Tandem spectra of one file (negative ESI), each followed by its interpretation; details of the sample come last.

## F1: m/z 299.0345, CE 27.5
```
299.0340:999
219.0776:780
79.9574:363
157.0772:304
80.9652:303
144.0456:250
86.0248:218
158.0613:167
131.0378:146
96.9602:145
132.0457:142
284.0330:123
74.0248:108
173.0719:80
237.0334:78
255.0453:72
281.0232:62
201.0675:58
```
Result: Ion C11H11N2O6S-, likely [M-H]- of C11H12N2O6S; structure open.
Fragment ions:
- 74.0248: C2H4NO2-
- 80.9652: HO3S-
- 86.0248: C3H4NO2-
- 96.9602: HO4S-
- 131.0378: C8H5NO-•
- 132.0457: C8H6NO-
- 144.0456: C9H6NO-
- 157.0772: C10H9N2-
- 158.0613: C10H8NO-
- 173.0719: C10H9N2O-
- 201.0675: C11H9N2O2- (H2O4S lost)
- 219.0776: C11H11N2O3- (SO3 lost)
- 237.0334: C10H9N2O3S- (CH2O3 lost)
- 255.0453: C10H11N2O4S- (CO2 lost)
- 299.0340: C11H11N2O6S- precursor

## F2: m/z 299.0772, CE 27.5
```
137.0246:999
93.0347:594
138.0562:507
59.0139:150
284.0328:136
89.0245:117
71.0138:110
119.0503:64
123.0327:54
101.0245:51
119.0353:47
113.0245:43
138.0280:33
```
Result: Ion C13H15O8-, likely [M-H]- of C13H16O8; structure open.
Fragment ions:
- 59.0139: C2H3O2-
- 71.0138: C3H3O2-
- 89.0245: C3H5O3-
- 93.0347: C6H5O-
- 101.0245: C4H5O3-
- 113.0245: C5H5O3-
- 119.0353: C4H7O4-
- 119.0503: C8H7O-
- 137.0246: C7H5O3-
Possible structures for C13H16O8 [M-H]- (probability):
- Benzoic acid + 1O, O-Hex, O=C(O)c1ccc(OC2OC(CO)C(O)C(O)C2O)cc1: 15%
- something else: 85%

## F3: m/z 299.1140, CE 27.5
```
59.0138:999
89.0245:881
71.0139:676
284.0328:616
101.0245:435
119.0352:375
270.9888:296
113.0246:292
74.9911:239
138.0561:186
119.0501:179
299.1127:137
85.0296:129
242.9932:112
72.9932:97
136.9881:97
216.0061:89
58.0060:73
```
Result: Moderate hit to Salidroside, OCC1OC(OCCc2ccc(O)cc2)C(O)C(O)C1O; C14H20O7 as [M-H]-. The formula is firmer than the structure.
Fragment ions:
- 59.0138: C2H3O2-
- 71.0139: C3H3O2-
- 72.9932: C2HO3-
- 85.0296: C4H5O2-
- 89.0245: C3H5O3-
- 101.0245: C4H5O3-
- 113.0246: C5H5O3-
- 119.0352: C4H7O4-
- 119.0501: C8H7O-
- 299.1127: C14H19O7- precursor

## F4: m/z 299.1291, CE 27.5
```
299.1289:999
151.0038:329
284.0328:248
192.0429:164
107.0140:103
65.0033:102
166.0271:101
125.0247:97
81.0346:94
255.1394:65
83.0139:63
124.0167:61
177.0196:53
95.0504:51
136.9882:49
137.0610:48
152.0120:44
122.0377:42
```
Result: Ion C18H19O4-, likely [M-H]- of C18H20O4; structure open.
Fragment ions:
- 65.0033: C4HO-
- 81.0346: C5H5O-
- 83.0139: C4H3O2-
- 95.0504: C6H7O-
- 122.0377: C7H6O2-•
- 124.0167: C6H4O3-•
- 125.0247: C6H5O3-
- 137.0610: C8H9O2-
- 152.0120: C7H4O4-•
- 166.0271: C8H6O4-•
- 177.0196: C9H5O4-
- 192.0429: C10H8O4-•
- 255.1394: C17H19O2- (CO2 lost)
- 299.1289: C18H19O4- precursor

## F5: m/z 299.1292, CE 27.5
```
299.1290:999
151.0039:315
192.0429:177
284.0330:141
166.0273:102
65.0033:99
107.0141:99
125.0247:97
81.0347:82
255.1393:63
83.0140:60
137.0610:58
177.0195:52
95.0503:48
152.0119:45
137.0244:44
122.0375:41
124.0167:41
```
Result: Ion C18H19O4-, likely [M-H]- of C18H20O4; structure open.
Fragment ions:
- 65.0033: C4HO-
- 81.0347: C5H5O-
- 83.0140: C4H3O2-
- 95.0503: C6H7O-
- 122.0375: C7H6O2-•
- 124.0167: C6H4O3-•
- 125.0247: C6H5O3-
- 137.0244: C7H5O3-
- 137.0610: C8H9O2-
- 152.0119: C7H4O4-•
- 166.0273: C8H6O4-•
- 177.0195: C9H5O4-
- 192.0429: C10H8O4-•
- 255.1393: C17H19O2- (CO2 lost)
- 299.1290: C18H19O4- precursor

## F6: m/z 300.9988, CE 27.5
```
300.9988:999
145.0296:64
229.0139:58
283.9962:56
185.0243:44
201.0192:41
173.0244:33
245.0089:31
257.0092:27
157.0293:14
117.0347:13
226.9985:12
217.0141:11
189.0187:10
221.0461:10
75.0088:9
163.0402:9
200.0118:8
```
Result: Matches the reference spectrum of Ellagic acid. Formula C14H6O8, ion [M-H]-, structure O=c1oc2c(O)c(O)cc3c(=O)oc4c(O)c(O)cc1c4c23.

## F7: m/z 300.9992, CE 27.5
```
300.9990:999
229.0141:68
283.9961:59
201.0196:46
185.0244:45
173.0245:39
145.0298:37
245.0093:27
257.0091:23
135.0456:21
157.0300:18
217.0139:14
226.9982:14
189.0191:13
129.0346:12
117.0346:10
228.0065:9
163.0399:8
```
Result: Ellagic acid, C14H6O8, [M-H]-, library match (level 2). SMILES O=c1oc2c(O)c(O)cc3c(=O)oc4c(O)c(O)cc1c4c23 Ambiguous: O=c1c(O)cc2c(O)oc3c(=O)c(O)cc4c(O)oc1c2c43 fits too.

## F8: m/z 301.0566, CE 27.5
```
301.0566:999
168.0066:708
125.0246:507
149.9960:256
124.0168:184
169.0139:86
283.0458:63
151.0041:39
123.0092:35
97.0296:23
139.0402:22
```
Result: Ion C12H13O9-, likely [M-H]- of C12H14O9; structure open.
Fragment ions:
- 124.0168: C6H4O3-•
- 125.0246: C6H5O3-
- 168.0066: C7H4O5-•
- 169.0139: C7H5O5-
- 283.0458: C12H11O8- (H2O lost)
- 301.0566: C12H13O9- precursor

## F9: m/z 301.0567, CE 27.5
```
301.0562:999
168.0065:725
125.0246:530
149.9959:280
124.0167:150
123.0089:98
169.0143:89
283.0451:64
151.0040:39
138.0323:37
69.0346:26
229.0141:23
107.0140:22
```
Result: Ion C12H13O9-, likely [M-H]- of C12H14O9; structure open.
Fragment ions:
- 124.0167: C6H4O3-•
- 125.0246: C6H5O3-
- 168.0065: C7H4O5-•
- 169.0143: C7H5O5-
- 301.0562: C12H13O9- precursor

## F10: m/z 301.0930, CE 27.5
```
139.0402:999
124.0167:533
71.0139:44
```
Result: Ion C13H17O8-, likely [M-H]- of C13H18O8; structure open. Class: Organooxygen compounds.
Fragment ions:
- 71.0139: C3H3O2-
- 124.0167: C6H4O3-•
- 139.0402: C7H7O3-

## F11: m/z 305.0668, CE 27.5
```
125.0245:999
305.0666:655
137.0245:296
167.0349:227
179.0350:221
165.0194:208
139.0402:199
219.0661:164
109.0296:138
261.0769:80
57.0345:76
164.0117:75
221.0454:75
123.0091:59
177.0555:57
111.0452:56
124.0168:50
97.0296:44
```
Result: Neutral formula C15H14O7 ([M-H]-); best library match Epigallocatechin, SMILES c1c(O)cc2c(c1O)CC(O)C(c1cc(O)c(O)c(O)c1)O2.
Fragment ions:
- 57.0345: C3H5O-
- 97.0296: C5H5O2-
- 109.0296: C6H5O2-
- 111.0452: C6H7O2-
- 125.0245: C6H5O3-
- 137.0245: C7H5O3-
- 139.0402: C7H7O3-
- 165.0194: C8H5O4-
- 167.0349: C8H7O4-
- 177.0555: C10H9O3-
- 179.0350: C9H7O4-
- 219.0661: C12H11O4- (C3H2O3 lost)
- 221.0454: C11H9O5- (C4H4O2 lost)
- 261.0769: C14H13O5- (CO2 lost)
- 305.0666: C15H13O7- precursor

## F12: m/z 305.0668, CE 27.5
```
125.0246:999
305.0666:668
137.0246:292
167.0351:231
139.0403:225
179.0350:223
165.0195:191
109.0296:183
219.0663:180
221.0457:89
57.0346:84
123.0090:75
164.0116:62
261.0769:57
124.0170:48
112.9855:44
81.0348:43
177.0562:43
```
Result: C15H14O7, seen as [M-H]-. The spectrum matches Epigallocatechin, Oc1cc(O)c2c(c1)OC(c1cc(O)c(O)c(O)c1)C(O)C2 (MSI level 2).
Fragment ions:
- 57.0346: C3H5O-
- 81.0348: C5H5O-
- 109.0296: C6H5O2-
- 125.0246: C6H5O3-
- 137.0246: C7H5O3-
- 139.0403: C7H7O3-
- 165.0195: C8H5O4-
- 167.0351: C8H7O4-
- 177.0562: C10H9O3-
- 179.0350: C9H7O4-
- 219.0663: C12H11O4- (C3H2O3 lost)
- 221.0457: C11H9O5- (C4H4O2 lost)
- 261.0769: C14H13O5- (CO2 lost)
- 305.0666: C15H13O7- precursor

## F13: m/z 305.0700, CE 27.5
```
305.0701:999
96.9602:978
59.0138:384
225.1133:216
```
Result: Ion C12H17O7S-, likely [M-H]- of C12H18O7S; structure open.
Fragment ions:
- 59.0138: C2H3O2-
- 96.9602: HO4S-
- 225.1133: C12H17O4- (SO3 lost)
- 305.0701: C12H17O7S- precursor
Possible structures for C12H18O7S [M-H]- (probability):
- Sulfo jasmonate, O=C(O)CC1CCC(=O)C1CC=CCCOS(=O)(=O)O: 30%
- CC(C=CCC1C(=O)CCC1CC(=O)O)OS(=O)(=O)O: 7%
- something else: 63%

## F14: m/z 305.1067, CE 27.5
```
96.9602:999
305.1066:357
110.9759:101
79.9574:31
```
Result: Ion C13H21O6S-, likely [M-H]- of C13H22O6S; structure open.
Fragment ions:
- 96.9602: HO4S-
- 110.9759: CH3O4S-
- 305.1066: C13H21O6S- precursor

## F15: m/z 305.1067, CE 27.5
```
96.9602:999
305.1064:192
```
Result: Ion C13H21O6S-, likely [M-H]- of C13H22O6S; structure open.
Fragment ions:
- 96.9602: HO4S-
- 305.1064: C13H21O6S- precursor

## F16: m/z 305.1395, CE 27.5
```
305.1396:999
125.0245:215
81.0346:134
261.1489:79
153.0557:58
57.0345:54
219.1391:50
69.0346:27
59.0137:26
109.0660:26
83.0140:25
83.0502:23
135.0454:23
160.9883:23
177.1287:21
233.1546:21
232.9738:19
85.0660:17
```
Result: Ion C17H21O5-, likely [M-H]- of C17H22O5; structure open.
Fragment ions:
- 57.0345: C3H5O-
- 59.0137: C2H3O2-
- 69.0346: C4H5O-
- 81.0346: C5H5O-
- 83.0140: C4H3O2-
- 83.0502: C5H7O-
- 85.0660: C5H9O-
- 109.0660: C7H9O-
- 125.0245: C6H5O3-
- 135.0454: C8H7O2-
- 153.0557: C8H9O3-
- 177.1287: C12H17O-
- 219.1391: C14H19O2- (C3H2O3 lost)
- 233.1546: C15H21O2- (C2O3 lost)
- 305.1396: C17H21O5- precursor

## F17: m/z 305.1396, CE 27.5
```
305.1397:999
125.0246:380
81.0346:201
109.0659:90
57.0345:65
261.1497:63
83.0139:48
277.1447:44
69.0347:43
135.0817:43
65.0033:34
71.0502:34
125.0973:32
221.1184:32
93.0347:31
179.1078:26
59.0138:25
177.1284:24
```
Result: Ion C17H21O5-, likely [M-H]- of C17H22O5; structure open.
Fragment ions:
- 57.0345: C3H5O-
- 59.0138: C2H3O2-
- 65.0033: C4HO-
- 69.0347: C4H5O-
- 71.0502: C4H7O-
- 81.0346: C5H5O-
- 83.0139: C4H3O2-
- 93.0347: C6H5O-
- 109.0659: C7H9O-
- 125.0246: C6H5O3-
- 125.0973: C8H13O-
- 135.0817: C9H11O-
- 177.1284: C12H17O-
- 179.1078: C11H15O2-
- 221.1184: C13H17O3- (C4H4O2 lost)
- 261.1497: C16H21O3- (CO2 lost)
- 277.1447: C16H21O4- (CO lost)
- 305.1397: C17H21O5- precursor

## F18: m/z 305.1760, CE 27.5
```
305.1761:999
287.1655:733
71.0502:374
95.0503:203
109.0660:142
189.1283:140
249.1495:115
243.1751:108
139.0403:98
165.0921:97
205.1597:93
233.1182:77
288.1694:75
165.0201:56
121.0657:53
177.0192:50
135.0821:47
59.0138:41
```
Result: The ion is C18H25O4-.
Fragment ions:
- 59.0138: C2H3O2-
- 71.0502: C4H7O-
- 95.0503: C6H7O-
- 109.0660: C7H9O-
- 121.0657: C8H9O-
- 135.0821: C9H11O-
- 139.0403: C7H7O3-
- 165.0201: C8H5O4-
- 165.0921: C10H13O2-
- 177.0192: C9H5O4-
- 189.1283: C13H17O-
- 205.1597: C14H21O-
- 233.1182: C14H17O3- (C4H8O lost)
- 243.1751: C17H23O- (CH2O3 lost)
- 249.1495: C15H21O3- (C3H4O lost)
- 287.1655: C18H23O3- (H2O lost)
- 305.1761: C18H25O4- precursor

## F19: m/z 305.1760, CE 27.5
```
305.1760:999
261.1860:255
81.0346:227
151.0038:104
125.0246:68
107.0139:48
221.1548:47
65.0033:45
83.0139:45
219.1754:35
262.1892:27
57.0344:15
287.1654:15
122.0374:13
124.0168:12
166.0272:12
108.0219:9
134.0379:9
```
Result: The ion is C18H25O4-. Class: Organooxygen compounds.
Fragment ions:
- 57.0344: C3H5O-
- 65.0033: C4HO-
- 81.0346: C5H5O-
- 83.0139: C4H3O2-
- 125.0246: C6H5O3-
- 219.1754: C15H23O- (C3H2O3 lost)
- 221.1548: C14H21O2- (C4H4O2 lost)
- 261.1860: C17H25O2- (CO2 lost)
- 287.1654: C18H23O3- (H2O lost)
- 305.1760: C18H25O4- precursor

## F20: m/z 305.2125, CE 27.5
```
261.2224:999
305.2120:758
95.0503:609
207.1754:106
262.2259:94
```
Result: Ion C19H29O3-, likely [M-H]- of C19H30O3; structure open.
Fragment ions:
- 95.0503: C6H7O-
- 207.1754: C14H23O- (C5H6O2 lost)
- 261.2224: C18H29O- (CO2 lost)
- 305.2120: C19H29O3- precursor
Possible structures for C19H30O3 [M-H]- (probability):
- 4-hydroxy-5-methylidene-3-tetradec-7-enylfuran-2-one, C=C1OC(=O)C(CCCCCCC=CCCCCCC)=C1O: 9%
- 3-pentadec-1-enylfuran-2,5-dione, CCCCCCCCCCCCCC=CC1=CC(=O)OC1=O: 8%
- something else: 83%

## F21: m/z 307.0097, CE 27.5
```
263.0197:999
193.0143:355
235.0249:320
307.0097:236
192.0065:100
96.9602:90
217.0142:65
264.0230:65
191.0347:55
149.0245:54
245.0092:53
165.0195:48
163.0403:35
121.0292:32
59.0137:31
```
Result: Ion C13H7O9-, likely [M-H]- of C13H8O9; structure open.
Fragment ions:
- 191.0347: C10H7O4-
- 193.0143: C9H5O5-
- 235.0249: C11H7O6- (C2O3 lost)
- 263.0197: C12H7O7- (CO2 lost)
- 307.0097: C13H7O9- precursor

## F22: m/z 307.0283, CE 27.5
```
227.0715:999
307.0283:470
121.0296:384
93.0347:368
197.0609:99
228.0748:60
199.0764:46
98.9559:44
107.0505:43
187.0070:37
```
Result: Ion C14H11O6S-, likely [M-H]- of C14H12O6S; structure open.
Fragment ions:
- 93.0347: C6H5O-
- 107.0505: C7H7O-
- 121.0296: C7H5O2-
- 197.0609: C13H9O2-
- 199.0764: C13H11O2-
- 227.0715: C14H11O3- (SO3 lost)
- 307.0283: C14H11O6S- precursor
Possible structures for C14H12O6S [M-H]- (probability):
- O=C(OCc1ccccc1)c1ccccc1OS(=O)(=O)O (in silico): 13%
- something else: 87%

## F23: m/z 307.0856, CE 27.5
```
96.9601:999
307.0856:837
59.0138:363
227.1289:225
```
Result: Ion C12H19O7S-, likely [M-H]- of C12H20O7S; structure open.
Fragment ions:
- 59.0138: C2H3O2-
- 96.9601: HO4S-
- 227.1289: C12H19O4- (SO3 lost)
- 307.0856: C12H19O7S- precursor
Possible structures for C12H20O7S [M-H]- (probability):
- 11-sulfooxy-9,10-dihydrojasmonic acid, CC(CCCC1C(=O)CCC1CC(=O)O)OS(=O)(=O)O: 16%
- 12-sulfooxy-9,10-dihydrojasmonic acid, O=C(O)CC1CCC(=O)C1CCCCCOS(=O)(=O)O: 6%
- something else: 78%

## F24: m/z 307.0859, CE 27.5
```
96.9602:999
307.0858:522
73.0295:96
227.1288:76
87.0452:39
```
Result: Ion C12H19O7S-, likely [M-H]- of C12H20O7S; structure open.
Fragment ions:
- 73.0295: C3H5O2-
- 96.9602: HO4S-
- 227.1288: C12H19O4- (SO3 lost)
- 307.0858: C12H19O7S- precursor

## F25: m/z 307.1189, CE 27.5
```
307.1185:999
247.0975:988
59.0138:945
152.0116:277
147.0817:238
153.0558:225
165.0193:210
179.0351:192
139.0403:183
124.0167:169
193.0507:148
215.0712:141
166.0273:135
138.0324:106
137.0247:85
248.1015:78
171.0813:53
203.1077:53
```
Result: The ion is C16H19O6-.
Fragment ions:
- 59.0138: C2H3O2-
- 124.0167: C6H4O3-•
- 137.0247: C7H5O3-
- 138.0324: C7H6O3-•
- 139.0403: C7H7O3-
- 147.0817: C10H11O-
- 152.0116: C7H4O4-•
- 153.0558: C8H9O3-
- 165.0193: C8H5O4-
- 166.0273: C8H6O4-•
- 171.0813: C12H11O-
- 179.0351: C9H7O4-
- 193.0507: C10H9O4-
- 203.1077: C13H15O2-
- 215.0712: C13H11O3- (C3H8O3 lost)
- 247.0975: C14H15O4- (C2H4O2 lost)
- 307.1185: C16H19O6- precursor

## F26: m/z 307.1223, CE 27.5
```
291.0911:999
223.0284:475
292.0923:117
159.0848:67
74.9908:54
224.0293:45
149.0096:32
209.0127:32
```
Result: Best formula C13H24O6S as [M-H]-; not identified further.
Fragment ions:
- 74.9908: C2H3OS-
- 159.0848: C8H15OS-
- 223.0284: C7H11O6S- (C6H12 lost)
- 291.0911: C12H19O6S- (CH4 lost)

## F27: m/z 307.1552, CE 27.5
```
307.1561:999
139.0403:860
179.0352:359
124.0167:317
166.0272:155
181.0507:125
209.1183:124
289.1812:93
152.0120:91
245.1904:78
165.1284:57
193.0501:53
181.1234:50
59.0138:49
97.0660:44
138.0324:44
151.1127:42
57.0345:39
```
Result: Ion C17H23O5-, likely [M-H]- of C17H24O5; structure open.
Fragment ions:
- 57.0345: C3H5O-
- 59.0138: C2H3O2-
- 97.0660: C6H9O-
- 124.0167: C6H4O3-•
- 139.0403: C7H7O3-
- 151.1127: C10H15O-
- 152.0120: C7H4O4-•
- 165.1284: C11H17O-
- 166.0272: C8H6O4-•
- 179.0352: C9H7O4-
- 181.0507: C9H9O4-
- 181.1234: C11H17O2-
- 193.0501: C10H9O4-
- 209.1183: C12H17O3- (C5H6O2 lost)
- 307.1561: C17H23O5- precursor
Possible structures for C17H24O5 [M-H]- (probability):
- CCCCCC(=O)CCCC(=O)c1c(O)cc(OC)cc1O (in silico): 13%
- CCCC(=O)CCCCCC(=O)c1c(O)cc(OC)cc1O (in silico): 3%
- something else: 84%

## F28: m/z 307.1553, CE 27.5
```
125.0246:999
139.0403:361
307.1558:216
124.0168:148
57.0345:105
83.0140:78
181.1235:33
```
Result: Ion C17H23O5-, likely [M-H]- of C17H24O5; structure open.
Fragment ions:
- 57.0345: C3H5O-
- 83.0140: C4H3O2-
- 124.0168: C6H4O3-•
- 125.0246: C6H5O3-
- 139.0403: C7H7O3-
- 307.1558: C17H23O5- precursor
Possible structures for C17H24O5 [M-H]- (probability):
- CCCCCCCCC1(O)CC(=O)c2c(O)cc(O)cc2O1 (in silico): 11%
- something else: 89%

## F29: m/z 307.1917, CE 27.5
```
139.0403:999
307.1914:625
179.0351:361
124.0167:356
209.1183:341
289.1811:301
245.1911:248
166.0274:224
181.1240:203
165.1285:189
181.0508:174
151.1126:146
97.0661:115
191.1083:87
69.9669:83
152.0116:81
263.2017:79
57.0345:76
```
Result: The ion is C18H27O4-.
Fragment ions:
- 57.0345: C3H5O-
- 97.0661: C6H9O-
- 124.0167: C6H4O3-•
- 139.0403: C7H7O3-
- 151.1126: C10H15O-
- 165.1285: C11H17O-
- 166.0274: C8H6O4-•
- 179.0351: C9H7O4-
- 181.0508: C9H9O4-
- 181.1240: C11H17O2-
- 191.1083: C12H15O2-
- 209.1183: C12H17O3- (C6H10O lost)
- 245.1911: C17H25O- (CH2O3 lost)
- 263.2017: C17H27O2- (CO2 lost)
- 289.1811: C18H25O3- (H2O lost)
- 307.1914: C18H27O4- precursor

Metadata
Organism listed for the study: Syzygium hancei
Mass spectrometer: Q Exactive
Project: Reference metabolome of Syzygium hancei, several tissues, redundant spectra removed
